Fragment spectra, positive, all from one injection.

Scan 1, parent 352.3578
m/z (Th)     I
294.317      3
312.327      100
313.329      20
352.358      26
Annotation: Ion formula C23H46NO+; adduct and structure open. (p = 0.94). Observed at 6.5 min.
Peak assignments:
m/z 352.358 precursor
m/z 312.327 C20H42NO+ loss of C3H4

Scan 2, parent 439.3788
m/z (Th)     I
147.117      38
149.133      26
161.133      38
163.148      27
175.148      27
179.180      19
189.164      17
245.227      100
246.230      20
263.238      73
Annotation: [M+H]+ of Ricinoleic acid-C9:0 (C27H50O4); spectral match. CCCCCCCCC(=O)OC(CC=CCCCCCCCC(=O)O)CCCCCC The spectrum does not place double bonds or branches. Observed at 6.6 min.
Peak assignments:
m/z 263.238 C18H31O+
m/z 189.164 C14H21+
m/z 179.180 C13H23+
m/z 175.148 C13H19+
m/z 163.148 C12H19+
m/z 161.133 C12H17+
m/z 149.133 C11H17+
m/z 147.117 C11H15+

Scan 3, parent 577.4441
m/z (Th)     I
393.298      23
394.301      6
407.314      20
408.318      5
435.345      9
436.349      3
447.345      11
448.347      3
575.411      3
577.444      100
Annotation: Ion formula C33H62NaO6+; adduct and structure open. (p = 0.93). Observed at 6.7 min.
Peak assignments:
m/z 577.444 precursor
m/z 447.345 C26H48NaO4+
m/z 435.345 C25H48NaO4+
m/z 407.314 C23H44NaO4+
m/z 393.298 C22H42NaO4+

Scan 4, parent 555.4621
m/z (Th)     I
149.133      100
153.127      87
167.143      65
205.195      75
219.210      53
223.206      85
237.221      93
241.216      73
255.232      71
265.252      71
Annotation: Ion C33H63O6+, likely [M+H]+ of C33H62O6; structure open. Likely class: Fatty Acyls. (p = 0.95). Observed at 6.8 min.
Peak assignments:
m/z 265.252 C18H33O+
m/z 255.232 C16H31O2+
m/z 241.216 C15H29O2+
m/z 237.221 C16H29O+
m/z 223.206 C15H27O+
m/z 205.195 C15H25+
m/z 167.143 C11H19O+
m/z 153.127 C10H17O+
m/z 149.133 C11H17+

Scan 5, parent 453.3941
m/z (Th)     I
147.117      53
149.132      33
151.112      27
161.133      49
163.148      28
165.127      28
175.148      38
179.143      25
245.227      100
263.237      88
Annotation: Ion C28H53O4+, likely [M+H]+ of C28H52O4; structure open. Likely class: Fatty Acyls. (p = 0.99). Observed at 6.8 min.
Peak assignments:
m/z 263.237 C18H31O+
m/z 245.227 C18H29+
m/z 179.143 C12H19O+
m/z 175.148 C13H19+
m/z 165.127 C11H17O+
m/z 163.148 C12H19+
m/z 161.133 C12H17+
m/z 151.112 C10H15O+
m/z 149.132 C11H17+
m/z 147.117 C11H15+

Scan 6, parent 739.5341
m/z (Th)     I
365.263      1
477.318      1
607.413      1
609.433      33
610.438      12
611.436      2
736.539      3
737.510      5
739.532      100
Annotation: Not annotated. Observed at 7.0 min.

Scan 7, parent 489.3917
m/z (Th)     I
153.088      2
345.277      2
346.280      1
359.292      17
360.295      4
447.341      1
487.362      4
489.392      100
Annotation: Ion C29H54NaO4+, likely [M+Na]+ of C29H54O4; structure open. Another ion of the same compound would help confirm this. (p = 0.93). Observed at 7.0 min.
Peak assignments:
m/z 489.392 precursor
m/z 359.292 C22H40NaO2+
m/z 345.277 C21H38NaO2+
m/z 153.088 C7H14NaO2+

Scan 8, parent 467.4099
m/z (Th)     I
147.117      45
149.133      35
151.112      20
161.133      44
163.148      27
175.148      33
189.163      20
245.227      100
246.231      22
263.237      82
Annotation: Ion C29H55O4+, likely [M+H]+ of C29H54O4; structure open. Likely class: Fatty Acyls. (p = 1.00). Observed at 7.0 min.
Possible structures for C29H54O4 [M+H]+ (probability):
17% CCCCCCCCCCC(=O)OC(CC=CCCCCCCCC(=O)O)CCCCCC
3% CCCCCCCCC=CCCCCCC(CC(=O)O)OC(=O)CCCCCCCCCC (in silico)
80% not listed
Peak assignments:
m/z 263.237 C18H31O+
m/z 245.227 C18H29+
m/z 189.163 C14H21+
m/z 175.148 C13H19+
m/z 163.148 C12H19+
m/z 161.133 C12H17+
m/z 151.112 C10H15O+
m/z 149.133 C11H17+
m/z 147.117 C11H15+

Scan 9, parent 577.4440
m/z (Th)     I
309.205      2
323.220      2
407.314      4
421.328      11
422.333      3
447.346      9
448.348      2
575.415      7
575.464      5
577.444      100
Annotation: Ion formula C33H62NaO6+; adduct and structure open. (p = 0.92). Observed at 7.2 min.
Peak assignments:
m/z 577.444 precursor
m/z 447.346 C26H48NaO4+
m/z 421.328 C24H46NaO4+
m/z 323.220 C17H32NaO4+
m/z 309.205 C16H30NaO4+

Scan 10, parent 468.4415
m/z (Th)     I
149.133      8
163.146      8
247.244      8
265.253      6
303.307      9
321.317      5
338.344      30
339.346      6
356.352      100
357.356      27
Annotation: Ion formula C29H58NO3+; adduct and structure open. (p = 0.91). Observed at 7.3 min.
Peak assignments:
m/z 356.352 C22H46NO2+
m/z 338.344 C22H44NO+
m/z 265.253 C18H33O+
m/z 149.133 C11H17+

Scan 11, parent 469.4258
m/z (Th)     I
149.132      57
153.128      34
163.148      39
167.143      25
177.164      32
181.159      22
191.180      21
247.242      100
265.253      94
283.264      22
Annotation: Ion C29H57O4+, likely [M+H]+ of C29H56O4; structure open. Likely class: Fatty Acyls. (p = 1.00). Observed at 7.4 min.
Peak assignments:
m/z 283.264 C18H35O2+
m/z 265.253 C18H33O+
m/z 247.242 C18H31+
m/z 191.180 C14H23+
m/z 181.159 C12H21O+
m/z 177.164 C13H21+
m/z 167.143 C11H19O+
m/z 163.148 C12H19+
m/z 153.128 C10H17O+
m/z 149.132 C11H17+

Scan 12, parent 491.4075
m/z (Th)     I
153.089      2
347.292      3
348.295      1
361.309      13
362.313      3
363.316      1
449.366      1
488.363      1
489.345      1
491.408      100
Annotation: Ion C29H56NaO4+, likely [M+Na]+ of C29H56O4; structure open. Another ion of the same compound would help confirm this. (p = 0.93). Observed at 7.4 min.
Peak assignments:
m/z 491.408 precursor
m/z 361.309 C22H42NaO2+
m/z 347.292 C21H40NaO2+
m/z 153.089 C7H14NaO2+

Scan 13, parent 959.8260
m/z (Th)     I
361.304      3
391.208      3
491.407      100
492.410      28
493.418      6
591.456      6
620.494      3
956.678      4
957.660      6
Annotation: Ion C58H112NaO8+, likely [2M+Na]+ of C29H56O4; structure open. Likely class: Fatty Acyls. Another ion of the same compound would help confirm this. (p = 0.91). Observed at 7.4 min.
Peak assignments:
m/z 491.407 C29H56NaO4+

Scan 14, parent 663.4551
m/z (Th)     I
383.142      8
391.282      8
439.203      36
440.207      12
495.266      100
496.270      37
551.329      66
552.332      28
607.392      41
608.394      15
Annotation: Neutral formula C42H63O4P ([M+H]+); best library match Tris(2,4-di-tert-butylphenyl)phosphate, SMILES c1c(C(C)(C)C)ccc(OP(=O)(Oc2ccc(C(C)(C)C)cc2C(C)(C)C)Oc2ccc(C(C)(C)C)cc2C(C)(C)C)c1C(C)(C)C. No standard was run, so an isomer is possible. Observed at 7.8 min.
Peak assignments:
m/z 607.392 C38H56O4P+ loss of C4H8
m/z 551.329 C34H48O4P+
m/z 495.266 C30H40O4P+
m/z 439.203 C26H32O4P+
m/z 383.142 C22H24O4P+

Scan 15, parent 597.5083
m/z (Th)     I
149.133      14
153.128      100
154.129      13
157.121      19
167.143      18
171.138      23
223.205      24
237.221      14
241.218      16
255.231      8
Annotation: Ion formula C36H69O6+; adduct and structure open. (p = 0.95). Observed at 7.8 min.
Peak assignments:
m/z 255.231 C16H31O2+
m/z 237.221 C16H29O+
m/z 171.138 C10H19O2+
m/z 167.143 C11H19O+
m/z 153.128 C10H17O+
m/z 149.133 C11H17+

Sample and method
Mass spectrometer: maXis
Study design: Synthetic mixtures of acyl esters were made by esterification with fatty acids of different chain lengths and analysed by LC-MS/MS to create reference MS/MS spectra. These spectra support reverse metabolomics searches of public data. No biological comparison is designed.
Material: synthetic acyl ester mixture with fatty acid C7:0
Method: LC-MS/MS, maXis Q-ToF, positive mode
Run type: standard
Data set: Synthetic mixtures of acyl esters
Keywords: acyl esters, lipid
